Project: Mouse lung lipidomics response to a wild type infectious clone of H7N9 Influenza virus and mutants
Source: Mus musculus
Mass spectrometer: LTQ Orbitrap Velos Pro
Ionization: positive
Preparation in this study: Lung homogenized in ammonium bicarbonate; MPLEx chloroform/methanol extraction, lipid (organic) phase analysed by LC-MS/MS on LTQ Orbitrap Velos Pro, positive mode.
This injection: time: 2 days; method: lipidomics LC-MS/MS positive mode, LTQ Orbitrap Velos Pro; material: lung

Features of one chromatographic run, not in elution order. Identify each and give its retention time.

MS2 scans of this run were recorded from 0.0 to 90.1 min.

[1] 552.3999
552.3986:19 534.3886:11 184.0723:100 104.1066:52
Level 3: LPC 20:0 | C28H58NO7P | [M+H]+. Eluted at 26.3 min.
Peak assignments: 104.1066 C5H14NO+ | 184.0723 C5H15NO4P+ | 534.3886 C28H57NO6P+ (loss of H2O) | 552.3986 C28H59NO7P+ precursor

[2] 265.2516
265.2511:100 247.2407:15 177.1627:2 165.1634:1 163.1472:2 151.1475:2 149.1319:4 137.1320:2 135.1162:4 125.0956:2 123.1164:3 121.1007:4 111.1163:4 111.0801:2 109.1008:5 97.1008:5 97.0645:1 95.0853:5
Ion formula C18H33O+; adduct and structure open. Class: Fatty Acyls. Eluted at 21.8 min.
Peak assignments: 95.0853 C7H11+ | 97.0645 C6H9O+ | 97.1008 C7H13+ | 109.1008 C8H13+ | 111.0801 C7H11O+ | 111.1163 C8H15+ | 121.1007 C9H13+ | 123.1164 C9H15+ | 125.0956 C8H13O+ | 135.1162 C10H15+ | 137.1320 C10H17+ | 149.1319 C11H17+ | 151.1475 C11H19+ | 163.1472 C12H19+ | 165.1634 C12H21+ | 177.1627 C13H21+ (loss of C5H12O) | 247.2407 C18H31+ (loss of H2O) | 265.2511 C18H33O+ precursor

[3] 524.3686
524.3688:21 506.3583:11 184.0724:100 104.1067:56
[M+H]+ of LPC 18:0, C26H54NO7P (rule-based lipid annotation). Eluted at 22.1 min.
Peak assignments: 104.1067 C5H14NO+ | 184.0724 C5H15NO4P+ | 506.3583 C26H53NO6P+ (loss of H2O) | 524.3688 C26H55NO7P+ precursor

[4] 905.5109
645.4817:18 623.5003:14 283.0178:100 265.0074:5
[M+Na]+ of PI 38:6, C47H79O13P. Eluted at 35.1 min.
Peak assignments: 265.0074 C6H11NaO8P+ | 283.0178 C6H13NaO9P+

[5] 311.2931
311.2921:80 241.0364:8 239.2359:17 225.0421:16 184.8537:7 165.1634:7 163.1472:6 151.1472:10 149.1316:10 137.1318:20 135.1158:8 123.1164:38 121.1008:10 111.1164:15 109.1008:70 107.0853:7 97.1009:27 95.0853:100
Ion formula C20H39O2+; adduct and structure open. Eluted at 27.9 min.
Peak assignments: 95.0853 C7H11+ | 97.1009 C7H13+ | 107.0853 C8H11+ | 109.1008 C8H13+ | 111.1164 C8H15+ | 121.1008 C9H13+ | 123.1164 C9H15+ | 135.1158 C10H15+ | 137.1318 C10H17+ | 149.1316 C11H17+ | 151.1472 C11H19+ | 163.1472 C12H19+ | 165.1634 C12H21+ | 239.2359 C16H31O+ (loss of C4H8O) | 311.2921 C20H39O2+ precursor

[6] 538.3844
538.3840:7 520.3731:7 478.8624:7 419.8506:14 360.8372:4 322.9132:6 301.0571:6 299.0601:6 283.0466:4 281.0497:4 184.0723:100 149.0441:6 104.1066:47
[M+H]+ of LPC 19:0, C27H56NO7P (rule-based lipid annotation). Eluted at 23.6 min.
Peak assignments: 104.1066 C5H14NO+ | 184.0723 C5H15NO4P+ | 520.3731 C27H55NO6P+ (loss of H2O) | 538.3840 C27H57NO7P+ precursor

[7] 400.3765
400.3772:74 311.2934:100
Ion formula C24H50NO3+; adduct and structure open. Eluted at 24.9 min.
Peak assignments: 311.2934 C20H39O2+ (loss of C4H11NO) | 400.3772 C24H50NO3+ precursor

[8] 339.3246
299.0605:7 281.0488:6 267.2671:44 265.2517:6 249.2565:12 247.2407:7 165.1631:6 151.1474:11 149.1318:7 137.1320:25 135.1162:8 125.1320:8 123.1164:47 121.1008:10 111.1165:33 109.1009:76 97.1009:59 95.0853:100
C22H43O2+; most likely C22H42O2 as [M+H]+. No structure assigned. Eluted at 34.7 min.
Peak assignments: 95.0853 C7H11+ | 97.1009 C7H13+ | 109.1009 C8H13+ | 111.1165 C8H15+ | 121.1008 C9H13+ | 123.1164 C9H15+ | 125.1320 C9H17+ | 135.1162 C10H15+ | 137.1320 C10H17+ | 149.1318 C11H17+ | 151.1474 C11H19+ | 165.1631 C12H21+ | 249.2565 C18H33+ (loss of C4H10O2) | 265.2517 C18H33O+ (loss of C4H10O) | 267.2671 C18H35O+ (loss of C4H8O)

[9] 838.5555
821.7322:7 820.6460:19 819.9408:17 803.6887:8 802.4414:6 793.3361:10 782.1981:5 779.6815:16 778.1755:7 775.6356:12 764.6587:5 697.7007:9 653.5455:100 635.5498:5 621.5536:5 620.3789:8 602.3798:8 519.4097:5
phosphatidylserine; PS 40:5; C46H80NO10P; [M+H]+. Eluted at 35.2 min.
Peak assignments: 602.3798 C31H57NO8P+ | 635.5498 C40H76O3P+

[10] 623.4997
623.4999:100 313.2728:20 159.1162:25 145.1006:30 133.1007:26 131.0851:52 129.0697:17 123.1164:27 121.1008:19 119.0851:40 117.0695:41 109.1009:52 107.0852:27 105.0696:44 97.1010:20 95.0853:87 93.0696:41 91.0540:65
C41H67O4+; most likely C41H68O5 as [M+H-H2O]+. No structure assigned. Class: Glycerolipids. Eluted at 35.0 min.
Peak assignments: 91.0540 C7H7+ | 93.0696 C7H9+ | 95.0853 C7H11+ | 97.1010 C7H13+ | 105.0696 C8H9+ | 107.0852 C8H11+ | 109.1009 C8H13+ | 117.0695 C9H9+ | 119.0851 C9H11+ | 121.1008 C9H13+ | 123.1164 C9H15+ | 129.0697 C10H9+ | 131.0851 C10H11+ | 133.1007 C10H13+ | 145.1006 C11H13+ | 159.1162 C12H15+ | 313.2728 C19H37O3+ | 623.4999 C41H67O4+ precursor

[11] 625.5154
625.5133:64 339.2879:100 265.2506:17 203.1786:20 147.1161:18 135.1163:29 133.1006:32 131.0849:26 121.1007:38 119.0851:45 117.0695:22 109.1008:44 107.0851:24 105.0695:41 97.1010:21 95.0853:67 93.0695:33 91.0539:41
C41H69O4+; most likely C41H70O5 as [M+H-H2O]+. No structure assigned. Class: Glycerolipids. Eluted at 38.1 min.
Peak assignments: 91.0539 C7H7+ | 93.0695 C7H9+ | 95.0853 C7H11+ | 97.1010 C7H13+ | 105.0695 C8H9+ | 107.0851 C8H11+ | 109.1008 C8H13+ | 117.0695 C9H9+ | 119.0851 C9H11+ | 121.1007 C9H13+ | 131.0849 C10H11+ | 133.1006 C10H13+ | 135.1163 C10H15+ | 147.1161 C11H15+ | 203.1786 C15H23+ | 265.2506 C18H33O+ | 339.2879 C21H39O3+ | 625.5133 C41H69O4+ precursor

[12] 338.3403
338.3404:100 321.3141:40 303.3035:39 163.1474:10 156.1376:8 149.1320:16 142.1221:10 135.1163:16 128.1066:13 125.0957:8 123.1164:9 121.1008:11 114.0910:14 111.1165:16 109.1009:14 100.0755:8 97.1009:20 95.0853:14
C22H44NO+; most likely C22H43NO as [M+H]+. No structure assigned. Class: Fatty Acyls. Eluted at 31.7 min.
Peak assignments: 95.0853 C7H11+ | 97.1009 C7H13+ | 100.0755 C5H10NO+ | 109.1009 C8H13+ | 111.1165 C8H15+ | 114.0910 C6H12NO+ | 121.1008 C9H13+ | 123.1164 C9H15+ | 125.0957 C8H13O+ | 128.1066 C7H14NO+ | 135.1163 C10H15+ | 142.1221 C8H16NO+ | 149.1320 C11H17+ | 156.1376 C9H18NO+ | 163.1474 C12H19+ | 303.3035 C22H39+ (loss of H2O + NH3) | 321.3141 C22H41O+ (loss of NH3) | 338.3404 C22H44NO+ precursor

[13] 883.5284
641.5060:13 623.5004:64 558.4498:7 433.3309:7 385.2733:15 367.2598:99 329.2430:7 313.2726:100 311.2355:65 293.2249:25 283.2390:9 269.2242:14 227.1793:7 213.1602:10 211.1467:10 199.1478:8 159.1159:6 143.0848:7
[M+H]+ of PI 38:6, C47H79O13P. Eluted at 35.1 min.
Peak assignments: 143.0848 C11H11+ | 159.1159 C12H15+ | 199.1478 C15H19+ | 211.1467 C16H19+ | 227.1793 C17H23+ | 269.2242 C20H29+ | 293.2249 C22H29+ | 311.2355 C22H31O+ | 313.2726 C19H37O3+ | 385.2733 C25H37O3+ | 433.3309 C27H45O4+

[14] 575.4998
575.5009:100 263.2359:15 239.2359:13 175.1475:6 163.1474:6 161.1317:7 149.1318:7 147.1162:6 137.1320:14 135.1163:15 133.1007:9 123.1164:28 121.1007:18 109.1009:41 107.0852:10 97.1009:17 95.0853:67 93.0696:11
C37H67O4+; most likely C37H68O5 as [M+H-H2O]+. No structure assigned. Class: Glycerolipids. Eluted at 38.4 min.
Peak assignments: 93.0696 C7H9+ | 95.0853 C7H11+ | 97.1009 C7H13+ | 107.0852 C8H11+ | 109.1009 C8H13+ | 121.1007 C9H13+ | 123.1164 C9H15+ | 133.1007 C10H13+ | 135.1163 C10H15+ | 137.1320 C10H17+ | 147.1162 C11H15+ | 149.1318 C11H17+ | 161.1317 C12H17+ | 163.1474 C12H19+ | 175.1475 C13H19+ | 239.2359 C16H31O+ | 263.2359 C18H31O+ | 575.5009 C37H67O4+ precursor

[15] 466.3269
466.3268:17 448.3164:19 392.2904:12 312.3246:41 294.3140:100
C23H49NO6P+; most likely C23H48NO6P as [M+H]+. No structure assigned. Class: Glycerophospholipids. Eluted at 23.4 min.
Peak assignments: 294.3140 C20H40N+ | 312.3246 C20H42NO+ | 392.2904 C20H43NO4P+ (loss of C3H6O2) | 448.3164 C23H47NO5P+ (loss of H2O) | 466.3268 C23H49NO6P+ precursor

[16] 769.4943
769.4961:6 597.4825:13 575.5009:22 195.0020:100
C40H75NaO10P+; most likely C40H75O10P as [M+Na]+. No structure assigned. Class: Glycerophospholipids. Eluted at 38.6 min.
Peak assignments: 195.0020 C3H9NaO6P+ | 769.4961 C40H75NaO10P+ precursor

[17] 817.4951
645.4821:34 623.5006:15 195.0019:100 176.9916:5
Tentative composition C44H75NaO10P+. Eluted at 36.6 min.
Peak assignments: 176.9916 C3H7NaO5P+ | 195.0019 C3H9NaO6P+
